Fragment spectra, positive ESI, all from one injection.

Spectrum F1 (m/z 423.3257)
strong (>30%): 165.0913 [C10H13O2+]
medium (5-30%): 69.0701 [C5H9+] 81.0702 [C6H9+] 95.0856 [C7H11+] 109.1016 [C8H13+] 121.1015 [C9H13+] 205.1209
Assignment: Composition C29H43O2+; not identified further. Likely class: Prenol lipids. Confidence 1.00. Retention time: 9.3 min.

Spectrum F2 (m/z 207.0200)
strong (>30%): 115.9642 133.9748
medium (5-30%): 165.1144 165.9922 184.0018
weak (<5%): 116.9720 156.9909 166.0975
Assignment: Not annotated. Retention time: 9.6 min.

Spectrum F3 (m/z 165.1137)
strong (>30%): 83.0606 [C4H7N2+ (loss of C4H6N2)] 124.0871 [C6H10N3+ (loss of C2H3N)] 148.0870 [C8H10N3+ (loss of NH3)] 165.1137 [precursor]
medium (5-30%): 66.0342 [C4H4N+ (loss of C4H9N3)] 107.0605 [C6H7N2+ (loss of C2H6N2)] 123.0918 [C7H11N2+ (loss of CH2N2)] 125.0822 [C5H9N4+ (loss of C3H4)] 147.0918 149.0823 [C7H9N4+ (loss of CH4)]
weak (<5%): 59.0609 [C2H7N2+] 115.9642 123.9646 125.0712
Assignment: Composition C8H13N4+; not identified further. Confidence 1.00. Retention time: 11.8 min.

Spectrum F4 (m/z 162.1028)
strong (>30%): 162.1027 [precursor]
weak (<5%): 94.0654 [C6H8N+ (loss of C3H4N2)] 111.9685 121.0761 [C7H9N2+ (loss of C2H3N)] 121.9664 122.0714 [C6H8N3+ (loss of C3H4)] 122.0840 [C7H10N2+•] 123.0791 [C6H9N3+•] 134.0714 [C7H8N3+ (loss of C2H4)] 135.0918 [C8H11N2+ (loss of HCN)] 136.0869 [C7H10N3+ (loss of C2H2)] 138.9929 145.0757 [C9H9N2+ (loss of NH3)] 147.0790 [C8H9N3+•]
Assignment: Composition C9H12N3+; not identified further. Confidence 0.93. Retention time: 11.8 min.

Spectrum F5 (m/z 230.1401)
strong (>30%): 230.1413 [precursor]
medium (5-30%): 148.0871 [C8H10N3+ (loss of C4H6N2)] 189.1137 [C10H13N4+ (loss of C2H3N)]
weak (<5%): 58.0656 [C3H8N+] 107.0496 107.0607 [C6H7N2+] 147.0924 149.0715 149.0829 [C7H9N4+ (loss of C5H7N)] 172.0873 [C10H10N3+ (loss of C2H6N2)] 188.1197 190.0983 212.1187 213.1160
Assignment: Composition C12H16N5+; not identified further. Confidence 1.00. Retention time: 11.8 min.

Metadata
Organism: Mus musculus
MS platform: Q Exactive
Sample: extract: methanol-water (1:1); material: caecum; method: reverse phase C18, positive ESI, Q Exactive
Study: ABX 3D Mouse Plates 1-16
